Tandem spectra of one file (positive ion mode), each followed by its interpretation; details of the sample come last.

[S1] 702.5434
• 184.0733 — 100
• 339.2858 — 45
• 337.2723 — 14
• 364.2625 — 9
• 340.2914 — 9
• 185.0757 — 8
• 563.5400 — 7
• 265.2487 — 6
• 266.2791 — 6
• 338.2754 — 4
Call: The ion is C39H77NO7P+. Likely class: Glycerophospholipids. Estimated probability 0.96. Observed at 7.7 min.
Annotated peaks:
563.5400 C37H71O3+
339.2858 C21H39O3+
337.2723 C21H37O3+

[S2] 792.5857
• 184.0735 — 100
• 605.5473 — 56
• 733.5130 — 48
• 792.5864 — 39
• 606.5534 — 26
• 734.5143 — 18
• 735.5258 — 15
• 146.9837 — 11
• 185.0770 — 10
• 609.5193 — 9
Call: The ion is best explained as C44H84NNaO7P+. Observed at 8.9 min.
Annotated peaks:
792.5864 C44H84NNaO7P+ precursor
735.5258 C41H77NaO7P+ loss of C3H7N
733.5130 C41H75NaO7P+ loss of C3H9N
146.9837 C4H4O4P+

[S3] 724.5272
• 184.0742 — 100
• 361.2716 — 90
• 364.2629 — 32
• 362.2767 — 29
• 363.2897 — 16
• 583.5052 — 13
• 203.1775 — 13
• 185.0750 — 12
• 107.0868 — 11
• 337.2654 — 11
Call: The ion is C41H75NO7P+. Likely class: Glycerophospholipids. Estimated probability 0.99. Observed at 7.2 min.
Annotated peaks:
583.5052 C39H67O3+
363.2897 C23H39O3+
361.2716 C23H37O3+
203.1775 C15H23+

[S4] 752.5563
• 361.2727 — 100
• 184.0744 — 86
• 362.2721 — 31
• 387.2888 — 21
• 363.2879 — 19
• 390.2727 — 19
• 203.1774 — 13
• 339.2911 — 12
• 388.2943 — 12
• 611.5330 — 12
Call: The ion is C43H79NO7P+. Likely class: Glycerophospholipids. Estimated probability 0.99. Observed at 8.1 min.
Annotated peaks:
390.2727 C20H41NO4P+
388.2943 C21H43NO3P+
387.2888 C25H39O3+
363.2879 C23H39O3+
361.2727 C23H37O3+
203.1774 C15H23+

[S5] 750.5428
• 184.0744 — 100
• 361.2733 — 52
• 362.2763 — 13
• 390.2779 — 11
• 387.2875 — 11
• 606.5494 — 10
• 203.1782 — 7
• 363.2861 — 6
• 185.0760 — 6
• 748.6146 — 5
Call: The ion is C43H77NO7P+. Estimated probability 0.96. Observed at 7.8 min.
Annotated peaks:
387.2875 C25H39O3+
363.2861 C23H39O3+
361.2733 C23H37O3+
203.1782 C15H23+

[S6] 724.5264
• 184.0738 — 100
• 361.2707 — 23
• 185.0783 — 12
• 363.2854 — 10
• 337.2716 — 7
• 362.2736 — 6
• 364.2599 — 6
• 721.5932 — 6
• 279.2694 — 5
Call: The ion is C41H75NO7P+. Likely class: Glycerophospholipids. Estimated probability 0.94. Observed at 8.7 min.
Annotated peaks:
361.2707 C23H37O3+
337.2716 C21H37O3+
279.2694 C19H35O+

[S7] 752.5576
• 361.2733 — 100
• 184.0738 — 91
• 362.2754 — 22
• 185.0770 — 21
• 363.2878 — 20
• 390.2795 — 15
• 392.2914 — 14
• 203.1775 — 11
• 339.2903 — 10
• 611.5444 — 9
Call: The ion is C43H79NO7P+. Likely class: Glycerophospholipids. Estimated probability 0.99. Observed at 8.6 min.
Annotated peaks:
390.2795 C27H36NO+
363.2878 C23H39O3+
361.2733 C23H37O3+
339.2903 C21H39O3+
203.1775 C15H23+

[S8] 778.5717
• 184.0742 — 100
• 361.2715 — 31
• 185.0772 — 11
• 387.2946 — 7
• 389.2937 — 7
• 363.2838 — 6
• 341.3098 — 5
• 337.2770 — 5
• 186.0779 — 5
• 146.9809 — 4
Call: Likely formula C45H80NO7P ([M+H]+, ion C45H81NO7P+). Likely class: Glycerophospholipids. Estimated probability 0.91. Observed at 8.1 min.
Annotated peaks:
361.2715 C23H37O3+

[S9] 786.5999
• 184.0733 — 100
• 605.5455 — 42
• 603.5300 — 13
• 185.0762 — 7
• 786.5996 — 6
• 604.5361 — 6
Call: phosphatidylcholine; PC 36:2; C44H84NO8P; [M+H]+. Observed at 7.4 min.
Annotated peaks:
786.5996 C44H85NO8P+ precursor
605.5455 C39H73O4+
603.5300 C39H71O4+

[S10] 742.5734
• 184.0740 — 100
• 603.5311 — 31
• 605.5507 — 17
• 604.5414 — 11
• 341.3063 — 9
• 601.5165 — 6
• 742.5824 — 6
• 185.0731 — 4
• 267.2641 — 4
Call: Level 3: PC O-34:3 | C42H80NO7P | [M+H]+. Observed at 7.2 min.
Annotated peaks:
605.5507 C39H73O4+
604.5414 C35H75NO4P+
603.5311 C39H71O4+
601.5165 C39H69O4+

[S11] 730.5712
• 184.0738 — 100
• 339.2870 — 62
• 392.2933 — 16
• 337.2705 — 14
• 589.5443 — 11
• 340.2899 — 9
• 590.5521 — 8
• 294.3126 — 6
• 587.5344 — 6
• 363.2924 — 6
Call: The ion is C41H81NO7P+. Likely class: Glycerophospholipids. Estimated probability 1.00. Observed at 8.5 min.
Annotated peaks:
590.5521 C38H72NO3+
339.2870 C21H39O3+
337.2705 C21H37O3+
294.3126 C20H40N+

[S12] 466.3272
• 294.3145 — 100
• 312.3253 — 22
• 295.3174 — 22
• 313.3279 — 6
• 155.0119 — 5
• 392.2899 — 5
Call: Likely formula C23H48NO6P ([M+H]+, ion C23H49NO6P+). Likely class: Glycerophospholipids. Estimated probability 0.98. Observed at 7.6 min.
Possible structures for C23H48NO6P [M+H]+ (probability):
0.09 CCCCCCCCC=CCCCCCCCCNCCOP(=O)(O)OCC(O)CO (in silico)
0.91 not listed
Annotated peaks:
392.2899 C20H43NO4P+ loss of C3H6O2
312.3253 C20H42NO+
294.3145 C20H40N+

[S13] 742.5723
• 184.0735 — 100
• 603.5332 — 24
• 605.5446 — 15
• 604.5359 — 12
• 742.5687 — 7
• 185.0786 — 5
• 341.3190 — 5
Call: Lipid: PC O-34:3 (C42H80NO7P, [M+H]+). Observed at 7.2 min.
Annotated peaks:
742.5687 C42H81NO7P+ precursor
603.5332 C39H71O4+
341.3190 C25H41+

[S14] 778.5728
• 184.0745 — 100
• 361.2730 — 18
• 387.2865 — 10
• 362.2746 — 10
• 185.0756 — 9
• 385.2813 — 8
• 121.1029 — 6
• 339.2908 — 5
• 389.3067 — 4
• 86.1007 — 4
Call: The ion is C45H81NO7P+. Likely class: Glycerophospholipids. Estimated probability 0.96. Observed at 8.3 min.
Annotated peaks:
387.2865 C25H39O3+
361.2730 C23H37O3+

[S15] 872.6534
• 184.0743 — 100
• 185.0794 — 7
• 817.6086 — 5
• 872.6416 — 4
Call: Level 3: PC O-44:8 | C52H90NO7P | [M+H]+. Only the total of carbons and double bonds is known. Observed at 9.2 min.
Annotated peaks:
817.6086 C49H86O7P+ loss of C3H5N

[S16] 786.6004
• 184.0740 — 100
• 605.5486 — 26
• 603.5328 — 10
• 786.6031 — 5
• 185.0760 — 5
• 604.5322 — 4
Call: PC 36:2, C44H84NO8P, [M+H]+; phosphatidylcholine by its class-specific fragments. Sum composition; the individual chains are not resolved. Observed at 8.1 min.
Annotated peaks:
786.6031 C44H85NO8P+ precursor
605.5486 C39H73O4+
603.5328 C39H71O4+

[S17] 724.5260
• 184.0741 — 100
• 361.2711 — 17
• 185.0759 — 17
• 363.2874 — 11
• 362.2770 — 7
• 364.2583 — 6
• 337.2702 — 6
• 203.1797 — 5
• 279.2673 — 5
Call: The ion is C41H75NO7P+. Likely class: Glycerophospholipids. Estimated probability 0.99. Observed at 8.8 min.
Annotated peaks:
364.2583 C18H39NO4P+
363.2874 C23H39O3+
361.2711 C23H37O3+
337.2702 C21H37O3+
279.2673 C19H35O+
203.1797 C15H23+

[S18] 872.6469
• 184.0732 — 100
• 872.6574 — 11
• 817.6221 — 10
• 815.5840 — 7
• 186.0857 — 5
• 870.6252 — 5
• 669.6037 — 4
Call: [M+H]+ of PC O-44:8, C52H90NO7P (rule-based lipid annotation). Observed at 9.2 min.

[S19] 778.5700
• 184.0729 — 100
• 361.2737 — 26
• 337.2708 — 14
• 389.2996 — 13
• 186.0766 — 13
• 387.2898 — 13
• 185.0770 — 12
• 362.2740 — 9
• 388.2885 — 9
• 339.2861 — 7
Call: The ion is C45H81NO7P+. Likely class: Glycerophospholipids. Estimated probability 0.96. Observed at 7.8 min.
Annotated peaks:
387.2898 C25H39O3+
361.2737 C23H37O3+
339.2861 C21H39O3+
337.2708 C21H37O3+

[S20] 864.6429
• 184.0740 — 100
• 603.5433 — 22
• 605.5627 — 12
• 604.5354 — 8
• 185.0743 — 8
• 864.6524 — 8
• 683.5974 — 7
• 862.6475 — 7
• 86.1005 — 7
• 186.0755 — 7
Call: Likely formula C50H90NO8P ([M+H]+, ion C50H91NO8P+). Estimated probability 1.00. Observed at 9.2 min.
Annotated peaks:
683.5974 C45H79O4+
603.5433 C36H76O4P+

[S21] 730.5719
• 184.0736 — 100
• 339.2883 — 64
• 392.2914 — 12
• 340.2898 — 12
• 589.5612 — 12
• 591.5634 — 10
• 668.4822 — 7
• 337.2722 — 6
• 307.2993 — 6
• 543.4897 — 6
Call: The ion is C41H81NO7P+. Likely class: Glycerophospholipids. Estimated probability 1.00. Observed at 9.0 min.
Annotated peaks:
543.4897 C33H68O3P+
339.2883 C21H39O3+
337.2722 C21H37O3+
307.2993 C21H39O+

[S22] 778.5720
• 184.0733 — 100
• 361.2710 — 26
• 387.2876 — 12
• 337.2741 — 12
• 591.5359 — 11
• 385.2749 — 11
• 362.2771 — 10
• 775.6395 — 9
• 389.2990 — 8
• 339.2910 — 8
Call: Ion formula probably C45H81NO7P+. Likely class: Glycerophospholipids. Estimated probability 0.75. Observed at 7.6 min.
Annotated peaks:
387.2876 C25H39O3+
361.2710 C23H37O3+
337.2741 C21H37O3+

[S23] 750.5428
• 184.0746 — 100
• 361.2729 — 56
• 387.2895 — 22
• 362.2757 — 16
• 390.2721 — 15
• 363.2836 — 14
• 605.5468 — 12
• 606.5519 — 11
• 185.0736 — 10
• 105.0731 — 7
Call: The ion is C43H77NO7P+. Likely class: Glycerophospholipids. Estimated probability 1.00. Observed at 7.3 min.
Annotated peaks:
605.5468 C39H73O4+
387.2895 C25H39O3+
361.2729 C23H37O3+

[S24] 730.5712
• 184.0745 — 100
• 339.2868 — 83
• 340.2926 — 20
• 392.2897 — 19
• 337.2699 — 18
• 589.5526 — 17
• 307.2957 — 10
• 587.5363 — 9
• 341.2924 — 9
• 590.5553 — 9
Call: The ion is C41H81NO7P+. Estimated probability 1.00. Observed at 8.5 min.
Annotated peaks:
589.5526 C39H73O3+
587.5363 C39H71O3+
392.2897 C20H43NO4P+
339.2868 C21H39O3+

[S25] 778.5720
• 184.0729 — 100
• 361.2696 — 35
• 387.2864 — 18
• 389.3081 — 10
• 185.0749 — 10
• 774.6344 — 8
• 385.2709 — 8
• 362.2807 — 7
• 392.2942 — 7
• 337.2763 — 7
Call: Likely formula C45H80NO7P ([M+H]+, ion C45H81NO7P+). Likely class: Glycerophospholipids. Estimated probability 0.94. Observed at 8.8 min.
Annotated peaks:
387.2864 C25H39O3+

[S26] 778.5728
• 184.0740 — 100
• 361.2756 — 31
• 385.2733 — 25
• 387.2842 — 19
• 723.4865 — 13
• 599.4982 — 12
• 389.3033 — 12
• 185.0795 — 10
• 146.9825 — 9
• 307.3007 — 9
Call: Likely formula C45H80NO7P ([M+H]+, ion C45H81NO7P+). Estimated probability 0.92. Observed at 9.3 min.
Annotated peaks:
389.3033 C25H41O3+
307.3007 C21H39O+

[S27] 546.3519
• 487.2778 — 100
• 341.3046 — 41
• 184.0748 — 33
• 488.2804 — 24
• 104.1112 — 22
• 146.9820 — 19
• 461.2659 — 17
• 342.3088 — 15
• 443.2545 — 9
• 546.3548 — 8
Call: Tentative: LPC 18:0 (C26H54NO7P, [M+Na]+). Class: lysophosphatidylcholine. Observed at 7.4 min.
Annotated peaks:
546.3548 C26H54NNaO7P+ precursor
487.2778 C23H45NaO7P+ loss of C3H9N
341.3046 C21H41O3+
146.9820 C2H5NaO4P+

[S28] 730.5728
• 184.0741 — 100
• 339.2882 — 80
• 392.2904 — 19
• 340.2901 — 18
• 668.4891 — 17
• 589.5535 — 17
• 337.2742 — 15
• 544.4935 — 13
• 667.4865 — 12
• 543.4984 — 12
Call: The ion is C41H81NO7P+. Likely class: Glycerophospholipids. Estimated probability 1.00. Observed at 9.0 min.
Annotated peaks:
589.5535 C39H73O3+
392.2904 C20H43NO4P+
339.2882 C21H39O3+
337.2742 C21H37O3+

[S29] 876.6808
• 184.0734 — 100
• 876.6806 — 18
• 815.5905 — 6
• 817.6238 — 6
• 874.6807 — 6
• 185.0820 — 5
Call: [M+H]+ of PC O-44:6, C52H94NO7P (rule-based lipid annotation). Observed at 8.8 min.

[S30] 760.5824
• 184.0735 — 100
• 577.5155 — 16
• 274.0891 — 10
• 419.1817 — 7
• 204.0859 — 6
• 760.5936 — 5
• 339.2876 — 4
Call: Fragments are those of a phosphatidylcholine. Mass fits PC 34:1, C42H82NO8P, as [M+H]+. Observed at 7.1 min.
Annotated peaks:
577.5155 C37H69O4+
339.2876 C21H39O3+
204.0859 C8H14NO5+

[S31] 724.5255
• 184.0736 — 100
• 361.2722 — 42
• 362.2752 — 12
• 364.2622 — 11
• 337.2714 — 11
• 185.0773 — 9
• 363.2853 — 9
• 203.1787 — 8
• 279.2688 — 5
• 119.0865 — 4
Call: The ion is C41H75NO7P+. Likely class: Glycerophospholipids. Estimated probability 0.99. Observed at 8.2 min.
Annotated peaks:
361.2722 C23H37O3+
337.2714 C21H37O3+
279.2688 C19H35O+
203.1787 C15H23+
119.0865 C9H11+

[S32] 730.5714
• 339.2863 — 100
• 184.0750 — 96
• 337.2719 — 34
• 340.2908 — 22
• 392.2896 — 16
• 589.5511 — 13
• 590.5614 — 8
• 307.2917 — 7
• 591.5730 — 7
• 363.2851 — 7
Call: The ion is C41H81NO7P+. Likely class: Glycerophospholipids. Estimated probability 1.00. Observed at 8.0 min.
Annotated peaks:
591.5730 C39H75O3+
590.5614 C35H77NO3P+
589.5511 C39H73O3+
392.2896 C20H43NO4P+
339.2863 C21H39O3+
337.2719 C21H37O3+

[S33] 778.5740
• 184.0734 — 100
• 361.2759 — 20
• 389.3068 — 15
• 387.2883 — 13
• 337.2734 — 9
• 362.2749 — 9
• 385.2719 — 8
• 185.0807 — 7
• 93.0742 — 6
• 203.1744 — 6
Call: The ion is C45H81NO7P+. Likely class: Glycerophospholipids. Estimated probability 0.96. Observed at 7.8 min.
Annotated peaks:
387.2883 C25H39O3+
337.2734 C21H37O3+
185.0807 C9H13O4+

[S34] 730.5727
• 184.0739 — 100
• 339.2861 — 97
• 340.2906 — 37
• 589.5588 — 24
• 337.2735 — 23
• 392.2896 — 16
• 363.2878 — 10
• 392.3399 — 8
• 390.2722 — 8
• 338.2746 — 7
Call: The ion is C41H81NO7P+. Likely class: Glycerophospholipids. Estimated probability 1.00. Observed at 8.0 min.
Annotated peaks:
392.2896 C20H43NO4P+
363.2878 C23H39O3+
339.2861 C21H39O3+
337.2735 C21H37O3+

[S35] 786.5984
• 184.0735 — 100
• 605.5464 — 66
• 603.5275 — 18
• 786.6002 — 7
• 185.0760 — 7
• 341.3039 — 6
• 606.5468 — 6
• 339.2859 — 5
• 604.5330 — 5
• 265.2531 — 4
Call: PC 36:2, C44H84NO8P, [M+H]+; phosphatidylcholine by its class-specific fragments. Observed at 7.1 min.
Annotated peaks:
786.6002 C44H85NO8P+ precursor
605.5464 C39H73O4+
341.3039 C21H41O3+
339.2859 C21H39O3+
265.2531 C18H33O+

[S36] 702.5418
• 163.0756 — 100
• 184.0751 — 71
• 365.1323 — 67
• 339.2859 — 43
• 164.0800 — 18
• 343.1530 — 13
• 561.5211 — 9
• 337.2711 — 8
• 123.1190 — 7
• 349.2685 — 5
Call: The ion is C39H77NO7P+. Likely class: Glycerophospholipids. Estimated probability 0.96. Observed at 7.1 min.
Annotated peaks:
561.5211 C37H69O3+
339.2859 C21H39O3+
337.2711 C21H37O3+
163.0756 C10H11O2+

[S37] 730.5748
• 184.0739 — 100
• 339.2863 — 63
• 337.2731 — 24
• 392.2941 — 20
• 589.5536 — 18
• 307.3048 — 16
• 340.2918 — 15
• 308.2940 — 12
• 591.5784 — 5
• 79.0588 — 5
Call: The ion is C41H81NO7P+. Likely class: Glycerophospholipids. Estimated probability 1.00. Observed at 7.5 min.
Annotated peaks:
589.5536 C39H73O3+
339.2863 C21H39O3+
337.2731 C21H37O3+
308.2940 C20H38NO+

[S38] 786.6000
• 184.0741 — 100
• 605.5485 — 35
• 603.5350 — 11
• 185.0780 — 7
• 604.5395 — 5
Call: [M+H]+ of PC 36:2, C44H84NO8P (rule-based lipid annotation). Observed at 7.6 min.
Annotated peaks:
605.5485 C39H73O4+
603.5350 C39H71O4+

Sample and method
Species: Homo sapiens
Instrument: maXis
Material: sputum
Extract: ethyl acetate and methanol
Clinical group: cystic fibrosis
Method: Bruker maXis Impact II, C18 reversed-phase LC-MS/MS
Title: Longitudinal CF Sputum Samples
Accession: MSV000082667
